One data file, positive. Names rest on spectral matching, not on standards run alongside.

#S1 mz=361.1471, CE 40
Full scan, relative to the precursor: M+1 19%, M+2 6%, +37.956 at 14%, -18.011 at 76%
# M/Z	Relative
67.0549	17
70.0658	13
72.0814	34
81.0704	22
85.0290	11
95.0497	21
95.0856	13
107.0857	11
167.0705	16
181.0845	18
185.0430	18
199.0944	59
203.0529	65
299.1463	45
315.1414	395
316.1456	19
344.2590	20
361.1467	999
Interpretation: Ion C14H26NaO9+, likely [M+Na]+ of C14H26O9; structure open. Elutes at 339 s.
Assigned peaks: 361.1467 precursor | 315.1414 C13H24NaO7+ (loss of CH2O2) | 299.1463 C13H24NaO6+ (loss of CH2O3) | 203.0529 C6H12NaO6+ (loss of C8H14O3) | 199.0944 C8H16NaO4+ (loss of C6H10O5) | 185.0430 C6H10NaO5+ (loss of C8H16O4) | 181.0845 C8H14NaO3+ (loss of C6H12O6) | 95.0497 C6H7O+ | 81.0704 C6H9+ | 67.0549 C5H7+

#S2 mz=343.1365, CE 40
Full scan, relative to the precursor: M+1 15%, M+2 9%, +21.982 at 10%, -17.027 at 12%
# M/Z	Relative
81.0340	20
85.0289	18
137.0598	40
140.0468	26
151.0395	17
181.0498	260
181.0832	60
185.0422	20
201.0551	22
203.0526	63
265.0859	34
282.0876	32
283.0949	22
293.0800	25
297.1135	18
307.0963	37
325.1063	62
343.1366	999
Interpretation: Ion C14H24NaO8+, likely [M+Na]+ of C14H24O8; structure open. Elutes at 339 s.
Assigned peaks: 343.1366 precursor | 203.0526 C6H12NaO6+ (loss of C8H12O2) | 201.0551 C12H9O3+ (loss of C2H15NaO5) | 185.0422 C6H10NaO5+ (loss of C8H14O3) | 181.0832 C8H14NaO3+ (loss of C6H10O5) | 181.0498 C9H9O4+ (loss of C5H15NaO4) | 151.0395 C8H7O3+ (loss of C6H17NaO5) | 140.0468 C7H8O3+• | 137.0598 C8H9O2+ | 85.0289 C4H5O2+ | 81.0340 C5H5O+

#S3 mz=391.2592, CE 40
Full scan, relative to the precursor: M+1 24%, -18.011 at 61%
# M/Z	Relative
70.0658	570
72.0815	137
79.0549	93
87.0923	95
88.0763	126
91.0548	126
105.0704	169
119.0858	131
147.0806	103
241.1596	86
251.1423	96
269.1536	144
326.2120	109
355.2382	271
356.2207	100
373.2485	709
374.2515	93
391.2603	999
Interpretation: Best ion formula, uncertain: C22H35N2O4+. Elutes at 340 s.
Assigned peaks: 391.2603 precursor | 373.2485 C22H33N2O3+ (loss of H2O) | 355.2382 C22H31N2O2+ (loss of 2 H2O) | 326.2120 C21H28NO2+ (loss of CH7NO2) | 241.1596 C17H21O+ (loss of C5H14N2O3) | 147.0806 C10H11O+ | 119.0858 C9H11+ | 105.0704 C8H9+ | 91.0548 C7H7+ | 88.0763 C4H10NO+ | 87.0923 C4H11N2+ | 79.0549 C6H7+ | 72.0815 C4H10N+ | 70.0658 C4H8N+

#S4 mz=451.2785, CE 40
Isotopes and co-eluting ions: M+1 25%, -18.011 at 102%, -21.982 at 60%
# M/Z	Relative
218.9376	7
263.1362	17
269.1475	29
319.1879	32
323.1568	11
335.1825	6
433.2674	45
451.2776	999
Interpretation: No annotation. Elutes at 341 s.

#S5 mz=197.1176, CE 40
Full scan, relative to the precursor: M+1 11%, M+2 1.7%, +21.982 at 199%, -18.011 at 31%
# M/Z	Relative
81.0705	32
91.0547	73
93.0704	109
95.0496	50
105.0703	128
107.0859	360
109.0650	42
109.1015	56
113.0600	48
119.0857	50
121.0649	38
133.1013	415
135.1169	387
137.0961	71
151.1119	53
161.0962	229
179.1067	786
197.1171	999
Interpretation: Loliolide, C11H16O3, [M+H]+, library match (level 2). SMILES CC1(C)CC(O)CC2(C)OC(=O)C=C12. Elutes at 341 s.
Assigned peaks: 197.1171 precursor | 179.1067 C11H15O2+ (loss of H2O) | 161.0962 C11H13O+ (loss of 2 H2O) | 151.1119 C10H15O+ (loss of CH2O2) | 137.0961 C9H13O+ (loss of C2H4O2) | 135.1169 C10H15+ (loss of CH2O3) | 133.1013 C10H13+ (loss of CH2O2 + H2O) | 121.0649 C8H9O+ (loss of C3H8O2) | 119.0857 C9H11+ (loss of C2H6O3) | 113.0600 C6H9O2+ (loss of C5H8O) | 109.1015 C8H13+ (loss of C3H4O3) | 109.0650 C7H9O+ (loss of C4H8O2) | 107.0859 C8H11+ (loss of C3H6O3) | 105.0703 C8H9+ (loss of C3H8O3) | 95.0496 C6H7O+ (loss of C5H10O2) | 93.0704 C7H9+ (loss of C4H8O3) | 91.0547 C7H7+ (loss of C4H10O3) | 81.0705 C6H9+ (loss of C5H8O3)

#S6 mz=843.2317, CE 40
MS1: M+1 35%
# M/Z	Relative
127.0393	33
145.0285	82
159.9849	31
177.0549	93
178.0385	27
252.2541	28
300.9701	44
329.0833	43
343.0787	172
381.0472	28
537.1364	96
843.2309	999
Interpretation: Ion C38H44NaO20+, likely [M+Na]+ of C38H44O20; structure open. Class: Carboxylic acids and derivatives. Elutes at 341 s.
Chance of each structure for C38H44O20 [M+Na]+: Smiglaside C (Not validated), COc1cc(C=CC(=O)OCC2OC(CO)(OC3OC(COC(C)=O)C(OC(C)=O)C(O)C3OC(C)=O)C(OC(=O)C=Cc3ccc(O)c(OC)c3)C2O)ccc1O (24%) | something else (76%)
Assigned peaks: 843.2309 precursor | 537.1364 C26H26NaO11+ | 381.0472 C16H13O11+ | 343.0787 C16H16NaO7+ | 178.0385 C11H7NaO+• | 177.0549 C10H9O3+ | 145.0285 C9H5O2+ | 127.0393 C6H7O3+

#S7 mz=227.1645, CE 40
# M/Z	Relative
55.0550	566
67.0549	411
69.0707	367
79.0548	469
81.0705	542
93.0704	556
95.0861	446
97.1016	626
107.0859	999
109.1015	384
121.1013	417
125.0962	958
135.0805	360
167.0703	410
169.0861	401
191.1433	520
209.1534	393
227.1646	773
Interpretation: The ion is C13H23O3+. Elutes at 342 s.
Assigned peaks: 227.1646 precursor | 209.1534 C13H21O2+ (loss of H2O) | 191.1433 C13H19O+ (loss of 2 H2O) | 169.0861 C9H13O3+ (loss of C4H10) | 125.0962 C8H13O+ (loss of C5H10O2) | 121.1013 C9H13+ (loss of C4H10O3) | 109.1015 C8H13+ (loss of C5H10O3) | 107.0859 C8H11+ (loss of C5H12O3) | 97.1016 C7H13+ (loss of C6H10O3) | 95.0861 C7H11+ (loss of C6H12O3) | 93.0704 C7H9+ (loss of C6H14O3) | 81.0705 C6H9+ (loss of C7H14O3) | 79.0548 C6H7+ (loss of C7H16O3) | 69.0707 C5H9+ (loss of C8H14O3) | 67.0549 C5H7+ (loss of C8H16O3) | 55.0550 C4H7+ (loss of C9H16O3)

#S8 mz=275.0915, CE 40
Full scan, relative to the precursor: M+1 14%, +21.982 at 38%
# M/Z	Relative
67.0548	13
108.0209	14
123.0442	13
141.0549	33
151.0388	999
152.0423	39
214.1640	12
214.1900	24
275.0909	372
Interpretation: The ion is C15H15O5+. Elutes at 342 s.
Assigned peaks: 275.0909 precursor | 151.0388 C8H7O3+ (loss of C7H8O2)

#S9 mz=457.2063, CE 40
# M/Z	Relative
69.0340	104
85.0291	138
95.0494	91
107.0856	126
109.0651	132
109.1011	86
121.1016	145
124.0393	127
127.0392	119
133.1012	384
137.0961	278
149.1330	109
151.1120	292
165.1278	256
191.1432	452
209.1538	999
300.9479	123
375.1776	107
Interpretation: Ion C22H33O10+, likely [M+H]+ of C22H32O10; structure open. Class: Fatty Acyls. Elutes at 343 s.
Chance of each structure for C22H32O10 [M+H]+: CC1=CC(=O)CC(C)(C)C1C=CC(C)OC1OC(COC(=O)CC(=O)O)C(O)C(O)C1O (in silico) (19%) | something else (81%)
Assigned peaks: 209.1538 C13H21O2+ | 191.1432 C13H19O+ | 165.1278 C11H17O+ | 151.1120 C10H15O+ | 149.1330 C11H17+ | 137.0961 C9H13O+ | 133.1012 C10H13+ | 127.0392 C6H7O3+ | 121.1016 C9H13+ | 109.1011 C8H13+ | 109.0651 C7H9O+ | 107.0856 C8H11+ | 95.0494 C6H7O+ | 85.0291 C4H5O2+ | 69.0340 C4H5O+

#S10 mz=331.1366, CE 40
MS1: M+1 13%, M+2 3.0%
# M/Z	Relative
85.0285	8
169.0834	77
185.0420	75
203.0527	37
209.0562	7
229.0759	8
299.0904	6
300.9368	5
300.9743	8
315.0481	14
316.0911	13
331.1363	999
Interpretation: Ion C13H24NaO8+, likely [M+Na]+ of C13H24O8; structure open. Class: Fatty Acyls. Elutes at 344 s.
Assigned peaks: 331.1363 precursor | 203.0527 C6H12NaO6+ (loss of C7H12O2) | 185.0420 C6H10NaO5+ (loss of C7H14O3) | 169.0834 C7H14NaO3+ (loss of C6H10O5) | 85.0285 C4H5O2+

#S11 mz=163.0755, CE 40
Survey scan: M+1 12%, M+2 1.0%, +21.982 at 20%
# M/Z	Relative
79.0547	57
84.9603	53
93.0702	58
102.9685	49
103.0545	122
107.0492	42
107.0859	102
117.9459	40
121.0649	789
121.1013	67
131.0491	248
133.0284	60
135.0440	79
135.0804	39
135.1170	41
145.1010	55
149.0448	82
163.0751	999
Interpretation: The ion is C10H11O2+. Elutes at 345 s.
Assigned peaks: 163.0751 precursor | 135.0804 C9H11O+ (loss of CO) | 135.0440 C8H7O2+ (loss of C2H4) | 133.0284 C8H5O2+ (loss of C2H6) | 131.0491 C9H7O+ (loss of CH4O) | 121.0649 C8H9O+ (loss of C2H2O) | 107.0859 C8H11+ (loss of C2O2) | 107.0492 C7H7O+ (loss of C3H4O) | 103.0545 C8H7+ (loss of C2H4O2) | 93.0702 C7H9+ (loss of C3H2O2) | 79.0547 C6H7+ (loss of C4H4O2)

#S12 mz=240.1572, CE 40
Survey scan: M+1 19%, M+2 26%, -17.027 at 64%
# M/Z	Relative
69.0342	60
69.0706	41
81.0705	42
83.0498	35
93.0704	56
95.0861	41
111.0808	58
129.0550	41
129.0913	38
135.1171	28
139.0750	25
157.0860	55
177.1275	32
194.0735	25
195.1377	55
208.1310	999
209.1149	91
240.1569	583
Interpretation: The ion is C11H23NNaO3+. Another ion of the same compound would help confirm this. Elutes at 345 s.
Assigned peaks: 240.1569 precursor | 209.1149 C10H18NaO3+ (loss of CH5N) | 208.1310 C10H19NNaO2+ (loss of CH4O) | 157.0860 C8H13O3+ (loss of C3H10NNa) | 129.0550 C6H9O3+ (loss of C5H14NNa) | 111.0808 C7H11O+ (loss of C4H12NNaO2) | 95.0861 C7H11+ (loss of C4H12NNaO3) | 93.0704 C7H9+ (loss of C4H14NNaO3) | 81.0705 C6H9+ (loss of C5H14NNaO3) | 69.0706 C5H9+ (loss of C6H14NNaO3) | 69.0342 C4H5O+ (loss of C7H18NNaO2)

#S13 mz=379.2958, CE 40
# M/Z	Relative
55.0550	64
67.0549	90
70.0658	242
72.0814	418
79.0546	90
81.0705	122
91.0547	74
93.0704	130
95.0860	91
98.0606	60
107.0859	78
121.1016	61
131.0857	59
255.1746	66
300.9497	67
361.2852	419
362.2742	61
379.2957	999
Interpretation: The ion is C22H39N2O3+. Elutes at 346 s.
Assigned peaks: 379.2957 precursor | 361.2852 C22H37N2O2+ (loss of H2O) | 131.0857 C10H11+ | 121.1016 C9H13+ | 107.0859 C8H11+ | 98.0606 C5H8NO+ | 95.0860 C7H11+ | 93.0704 C7H9+ | 91.0547 C7H7+ | 81.0705 C6H9+ | 79.0546 C6H7+ | 72.0814 C4H10N+ | 70.0658 C4H8N+ | 67.0549 C5H7+ | 55.0550 C4H7+

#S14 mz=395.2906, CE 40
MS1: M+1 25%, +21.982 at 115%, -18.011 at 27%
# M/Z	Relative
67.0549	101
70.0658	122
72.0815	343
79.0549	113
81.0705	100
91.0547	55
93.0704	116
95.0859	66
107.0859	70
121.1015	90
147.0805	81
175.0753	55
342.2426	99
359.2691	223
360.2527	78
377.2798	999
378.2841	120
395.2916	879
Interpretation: The ion is C22H39N2O4+. Elutes at 347 s.
Assigned peaks: 395.2916 precursor | 377.2798 C22H37N2O3+ (loss of H2O) | 359.2691 C22H35N2O2+ (loss of 2 H2O) | 342.2426 C22H32NO2+ (loss of 2 H2O + NH3) | 175.0753 C11H11O2+ | 147.0805 C10H11O+ | 121.1015 C9H13+ | 107.0859 C8H11+ | 95.0859 C7H11+ | 93.0704 C7H9+ | 91.0547 C7H7+ | 81.0705 C6H9+ | 79.0549 C6H7+ | 72.0815 C4H10N+ | 70.0658 C4H8N+ | 67.0549 C5H7+

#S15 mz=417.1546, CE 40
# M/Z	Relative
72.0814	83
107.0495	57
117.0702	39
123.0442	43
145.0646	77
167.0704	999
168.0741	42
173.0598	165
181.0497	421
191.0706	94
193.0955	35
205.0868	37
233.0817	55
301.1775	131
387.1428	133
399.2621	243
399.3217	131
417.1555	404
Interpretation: The ion is C22H25O8+. Elutes at 347 s.
Chance of each structure for C22H26O9 [M+H-H2O]+: Ciwujiatone, COc1cc(C(=O)C2COC(c3cc(OC)c(O)c(OC)c3)C2CO)cc(OC)c1O (34%) | something else (66%)
Assigned peaks: 417.1555 precursor | 233.0817 C13H13O4+ (loss of C9H12O4) | 191.0706 C11H11O3+ | 181.0497 C9H9O4+ | 173.0598 C11H9O2+ | 167.0704 C9H11O3+ | 145.0646 C10H9O+ | 123.0442 C7H7O2+ | 107.0495 C7H7O+

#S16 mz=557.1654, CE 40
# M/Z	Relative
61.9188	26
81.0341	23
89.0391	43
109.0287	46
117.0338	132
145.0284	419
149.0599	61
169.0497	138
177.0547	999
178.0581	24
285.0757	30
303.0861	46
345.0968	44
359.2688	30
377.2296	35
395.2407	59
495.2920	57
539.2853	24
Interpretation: The ion is C28H29O12+. Elutes at 349 s.
Assigned peaks: 345.0968 C18H17O7+ | 303.0861 C16H15O6+ | 177.0547 C10H9O3+ | 169.0497 C8H9O4+ | 149.0599 C9H9O2+ | 145.0284 C9H5O2+ | 117.0338 C8H5O+ | 109.0287 C6H5O2+ | 89.0391 C7H5+

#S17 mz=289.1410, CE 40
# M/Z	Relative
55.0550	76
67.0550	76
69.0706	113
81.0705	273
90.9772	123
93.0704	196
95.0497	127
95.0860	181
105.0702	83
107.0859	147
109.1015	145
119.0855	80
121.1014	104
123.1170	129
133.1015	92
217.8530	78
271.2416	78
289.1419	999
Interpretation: Ion C15H22NaO4+, likely [M+Na]+ of C15H22O4; structure open. Elutes at 349 s.
Assigned peaks: 289.1419 precursor | 133.1015 C10H13+ (loss of C5H9NaO4) | 123.1170 C9H15+ (loss of C6H7NaO4) | 121.1014 C9H13+ (loss of C6H9NaO4) | 119.0855 C9H11+ (loss of C6H11NaO4) | 109.1015 C8H13+ (loss of C7H9NaO4) | 107.0859 C8H11+ (loss of C7H11NaO4) | 105.0702 C8H9+ (loss of C7H13NaO4) | 95.0860 C7H11+ (loss of C8H11NaO4) | 95.0497 C6H7O+ (loss of C9H15NaO3) | 93.0704 C7H9+ (loss of C8H13NaO4) | 81.0705 C6H9+ | 69.0706 C5H9+ | 67.0550 C5H7+ | 55.0550 C4H7+

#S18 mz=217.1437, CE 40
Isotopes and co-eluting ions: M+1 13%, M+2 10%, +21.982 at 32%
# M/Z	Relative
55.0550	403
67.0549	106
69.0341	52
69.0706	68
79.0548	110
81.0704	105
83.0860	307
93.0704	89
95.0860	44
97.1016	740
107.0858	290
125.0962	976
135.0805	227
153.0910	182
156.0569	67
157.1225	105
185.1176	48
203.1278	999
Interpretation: The ion is C11H21O4+. Class: Fatty Acyls. Elutes at 350 s.
Assigned peaks: 203.1278 C10H19O4+ (loss of CH2) | 185.1176 C10H17O3+ (loss of CH4O) | 157.1225 C9H17O2+ (loss of C2H4O2) | 153.0910 C9H13O2+ (loss of C2H8O2) | 135.0805 C9H11O+ (loss of C2H10O3) | 125.0962 C8H13O+ (loss of C3H8O3) | 107.0858 C8H11+ (loss of C3H10O4) | 97.1016 C7H13+ (loss of C4H8O4) | 95.0860 C7H11+ (loss of C4H10O4) | 93.0704 C7H9+ (loss of C4H12O4) | 83.0860 C6H11+ (loss of C5H10O4) | 81.0704 C6H9+ (loss of C5H12O4) | 79.0548 C6H7+ (loss of C5H14O4) | 69.0706 C5H9+ (loss of C6H12O4) | 69.0341 C4H5O+ (loss of C7H16O3) | 67.0549 C5H7+ (loss of C6H14O4) | 55.0550 C4H7+ (loss of C7H14O4)

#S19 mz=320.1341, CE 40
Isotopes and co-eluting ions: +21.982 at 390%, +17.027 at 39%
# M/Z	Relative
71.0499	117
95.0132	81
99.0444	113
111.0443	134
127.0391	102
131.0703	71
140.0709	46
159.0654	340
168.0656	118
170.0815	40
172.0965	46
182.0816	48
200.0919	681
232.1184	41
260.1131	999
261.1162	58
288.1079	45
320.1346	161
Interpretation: The ion is C13H22NO8+. Class: Carboxylic acids and derivatives. Elutes at 351 s.
Assigned peaks: 320.1346 precursor | 288.1079 C12H18NO7+ (loss of CH4O) | 260.1131 C11H18NO6+ (loss of C2H4O2) | 232.1184 C10H18NO5+ (loss of C3H4O3) | 200.0919 C9H14NO4+ (loss of C4H8O4) | 182.0816 C9H12NO3+ (loss of C4H10O5) | 172.0965 C8H14NO3+ (loss of C5H8O5) | 168.0656 C8H10NO3+ (loss of C5H12O5) | 159.0654 C7H11O4+ (loss of C6H11NO4) | 140.0709 C7H10NO2+ (loss of C6H12O6) | 131.0703 C6H11O3+ (loss of C7H11NO5) | 127.0391 C6H7O3+ (loss of C7H15NO5) | 111.0443 C6H7O2+ | 99.0444 C5H7O2+ | 95.0132 C5H3O2+ | 71.0499 C4H7O+

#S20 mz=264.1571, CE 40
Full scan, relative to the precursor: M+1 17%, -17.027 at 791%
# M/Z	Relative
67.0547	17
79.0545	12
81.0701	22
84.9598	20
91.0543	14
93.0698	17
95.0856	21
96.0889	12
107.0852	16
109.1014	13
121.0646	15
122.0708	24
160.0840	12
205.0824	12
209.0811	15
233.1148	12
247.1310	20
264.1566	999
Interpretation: The ion is C13H23NNaO3+. Another ion of the same compound would help confirm this. Elutes at 351 s.
Assigned peaks: 264.1566 precursor | 247.1310 C13H20NaO3+ (loss of NH3) | 233.1148 C12H18NaO3+ (loss of CH5N) | 121.0646 C8H9O+ (loss of C5H14NNaO2) | 109.1014 C8H13+ (loss of C5H10NNaO3) | 107.0852 C8H11+ (loss of C5H12NNaO3) | 95.0856 C7H11+ (loss of C6H12NNaO3) | 93.0698 C7H9+ (loss of C6H14NNaO3) | 91.0543 C7H7+ (loss of C6H16NNaO3) | 81.0701 C6H9+ (loss of C7H14NNaO3) | 79.0545 C6H7+ (loss of C7H16NNaO3) | 67.0547 C5H7+ (loss of C8H16NNaO3)

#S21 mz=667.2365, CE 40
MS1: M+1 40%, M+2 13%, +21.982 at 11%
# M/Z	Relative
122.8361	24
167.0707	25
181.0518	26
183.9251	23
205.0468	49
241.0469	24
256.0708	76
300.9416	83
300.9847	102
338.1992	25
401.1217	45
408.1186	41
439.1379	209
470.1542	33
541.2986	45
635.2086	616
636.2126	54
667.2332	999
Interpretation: No annotation. Elutes at 353 s.

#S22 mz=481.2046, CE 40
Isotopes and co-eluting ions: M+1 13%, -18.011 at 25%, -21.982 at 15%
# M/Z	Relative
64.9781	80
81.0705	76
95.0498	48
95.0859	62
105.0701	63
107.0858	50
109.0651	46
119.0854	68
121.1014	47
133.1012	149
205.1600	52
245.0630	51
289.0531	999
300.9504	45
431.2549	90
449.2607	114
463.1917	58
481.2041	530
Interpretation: Ion C22H34NaO10+, likely [M+Na]+ of C22H34O10; structure open. Elutes at 354 s.
Assigned peaks: 481.2041 precursor | 289.0531 C9H14NaO9+ (loss of C13H20O) | 245.0630 C8H14NaO7+ | 205.1600 C14H21O+ | 133.1012 C10H13+ | 121.1014 C9H13+ | 119.0854 C9H11+ | 109.0651 C7H9O+ | 107.0858 C8H11+ | 105.0701 C8H9+ | 95.0859 C7H11+ | 95.0498 C6H7O+ | 81.0705 C6H9+

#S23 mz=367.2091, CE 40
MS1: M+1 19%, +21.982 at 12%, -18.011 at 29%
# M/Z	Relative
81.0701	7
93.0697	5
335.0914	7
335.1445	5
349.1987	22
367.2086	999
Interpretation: The ion is C18H32NaO6+. Elutes at 354 s.
Chance of each structure for C18H32O6 [M+Na]+: delta14-10-PhytoF, CCC(O)C=CC1OC(C(O)CCCCCCCC(=O)O)CC1O (28%) | Gliomasolide D, CC(O)CCCC1CCCCCC(O)CC(O)C(O)C=CC(=O)O1 (7%) | something else (65%)
Assigned peaks: 367.2086 precursor | 349.1987 C18H30NaO5+ (loss of H2O) | 93.0697 C7H9+ | 81.0701 C6H9+

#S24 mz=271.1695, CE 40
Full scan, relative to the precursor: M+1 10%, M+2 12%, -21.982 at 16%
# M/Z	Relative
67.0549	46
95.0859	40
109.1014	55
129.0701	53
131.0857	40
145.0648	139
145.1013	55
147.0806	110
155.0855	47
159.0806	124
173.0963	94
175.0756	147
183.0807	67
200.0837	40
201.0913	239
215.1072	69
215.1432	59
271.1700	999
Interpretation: The ion is C18H23O2+. Elutes at 355 s.
Assigned peaks: 271.1700 precursor | 215.1432 C15H19O+ (loss of C3H4O) | 215.1072 C14H15O2+ (loss of C4H8) | 201.0913 C13H13O2+ (loss of C5H10) | 200.0837 C13H12O2+• | 183.0807 C13H11O+ (loss of C5H12O) | 175.0756 C11H11O2+ (loss of C7H12) | 173.0963 C12H13O+ (loss of C6H10O) | 159.0806 C11H11O+ (loss of C7H12O) | 155.0855 C12H11+ (loss of C6H12O2) | 147.0806 C10H11O+ (loss of C8H12O) | 145.1013 C11H13+ (loss of C7H10O2) | 145.0648 C10H9O+ (loss of C8H14O) | 131.0857 C10H11+ (loss of C8H12O2) | 129.0701 C10H9+ (loss of C8H14O2) | 109.1014 C8H13+ (loss of C10H10O2) | 95.0859 C7H11+ (loss of C11H12O2) | 67.0549 C5H7+

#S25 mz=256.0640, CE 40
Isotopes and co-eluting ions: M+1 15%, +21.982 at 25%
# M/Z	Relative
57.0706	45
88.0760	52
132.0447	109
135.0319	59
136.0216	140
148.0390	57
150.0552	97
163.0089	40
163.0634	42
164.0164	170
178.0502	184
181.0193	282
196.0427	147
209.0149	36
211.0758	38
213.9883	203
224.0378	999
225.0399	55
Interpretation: Ion C11H14NO4S+, likely [M+H]+ of C11H13NO4S; structure open. Elutes at 355 s.
Assigned peaks: 224.0378 C10H10NO3S+ (loss of CH4O) | 196.0427 C9H10NO2S+ (loss of C2H4O2) | 181.0193 C8H7NO2S+• | 178.0502 C9H8NO3+ (loss of C2H6OS) | 164.0164 C8H6NOS+ (loss of C3H8O3) | 150.0552 C8H8NO2+ (loss of C3H6O2S) | 148.0390 C8H6NO2+ (loss of C3H8O2S) | 136.0216 C7H6NS+ (loss of C4H8O4) | 132.0447 C8H6NO+ (loss of C3H8O3S) | 88.0760 C4H10NO+ (loss of C7H4O3S) | 57.0706 C4H9+ (loss of C7H5NO4S)

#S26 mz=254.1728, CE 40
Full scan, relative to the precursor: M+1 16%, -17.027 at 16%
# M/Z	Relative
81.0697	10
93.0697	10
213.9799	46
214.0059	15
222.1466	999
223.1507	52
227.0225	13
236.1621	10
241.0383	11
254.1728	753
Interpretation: The ion is C12H25NNaO3+. Another ion of the same compound would help confirm this. Elutes at 355 s.
Assigned peaks: 254.1728 precursor | 222.1466 C11H21NNaO2+ (loss of CH4O)

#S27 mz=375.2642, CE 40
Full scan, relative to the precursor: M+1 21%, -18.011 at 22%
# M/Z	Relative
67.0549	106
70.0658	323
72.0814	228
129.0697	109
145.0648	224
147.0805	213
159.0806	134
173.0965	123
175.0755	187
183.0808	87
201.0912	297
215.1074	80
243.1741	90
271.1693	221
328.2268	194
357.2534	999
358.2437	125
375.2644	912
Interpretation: The ion is C22H35N2O3+. Elutes at 356 s.
Assigned peaks: 375.2644 precursor | 357.2534 C22H33N2O2+ (loss of H2O) | 328.2268 C21H30NO2+ (loss of CH5NO) | 271.1693 C18H23O2+ (loss of C4H12N2O) | 243.1741 C17H23O+ (loss of C5H12N2O2) | 215.1074 C14H15O2+ (loss of C8H20N2O) | 201.0912 C13H13O2+ (loss of C9H22N2O) | 183.0808 C13H11O+ (loss of C9H24N2O2) | 175.0755 C11H11O2+ | 173.0965 C12H13O+ | 159.0806 C11H11O+ | 147.0805 C10H11O+ | 145.0648 C10H9O+ | 129.0697 C10H9+ | 72.0814 C4H10N+ | 70.0658 C4H8N+ | 67.0549 C5H7+

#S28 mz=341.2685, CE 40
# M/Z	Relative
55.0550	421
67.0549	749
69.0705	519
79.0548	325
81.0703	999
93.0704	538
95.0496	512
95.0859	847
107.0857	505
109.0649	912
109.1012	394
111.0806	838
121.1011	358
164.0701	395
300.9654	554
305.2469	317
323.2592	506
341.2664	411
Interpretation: The ion is C20H37O4+. Elutes at 357 s.
Assigned peaks: 341.2664 precursor | 323.2592 C20H35O3+ (loss of H2O) | 121.1011 C9H13+ | 111.0806 C7H11O+ | 109.1012 C8H13+ | 109.0649 C7H9O+ | 107.0857 C8H11+ | 95.0859 C7H11+ | 95.0496 C6H7O+ | 93.0704 C7H9+ | 81.0703 C6H9+ | 79.0548 C6H7+ | 69.0705 C5H9+ | 67.0549 C5H7+ | 55.0550 C4H7+

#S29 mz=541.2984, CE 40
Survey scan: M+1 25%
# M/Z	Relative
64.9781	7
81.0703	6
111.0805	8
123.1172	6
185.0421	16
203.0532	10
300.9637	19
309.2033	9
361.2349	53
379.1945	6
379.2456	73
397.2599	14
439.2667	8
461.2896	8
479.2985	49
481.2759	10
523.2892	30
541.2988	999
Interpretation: Ion C26H46NaO10+, likely [M+Na]+ of C26H46O10; structure open. Elutes at 359 s.
Assigned peaks: 541.2988 precursor | 523.2892 C26H44NaO9+ (loss of H2O) | 479.2985 C25H44NaO7+ (loss of CH2O3) | 461.2896 C25H42NaO6+ (loss of CH4O4) | 439.2667 C22H40NaO7+ (loss of C4H6O3) | 397.2599 C22H37O6+ (loss of C4H9NaO4) | 379.2456 C20H36NaO5+ (loss of C6H10O5) | 379.1945 C15H32NaO9+ (loss of C11H14O) | 361.2349 C20H34NaO4+ (loss of C6H12O6) | 309.2033 C16H30NaO4+ | 203.0532 C6H12NaO6+ | 185.0421 C6H10NaO5+ | 123.1172 C9H15+ | 111.0805 C7H11O+ | 81.0703 C6H9+

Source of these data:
Organism or sample type: Triticum aestivum
MS platform: Thermo Q Exactive HF-X Orbitrap
Sample: extract: 80% methanol; method: positive polarity, C18; strain: Zhoumai 22; material: grain; sample source: wheat grains; cultivar: ZM22
Data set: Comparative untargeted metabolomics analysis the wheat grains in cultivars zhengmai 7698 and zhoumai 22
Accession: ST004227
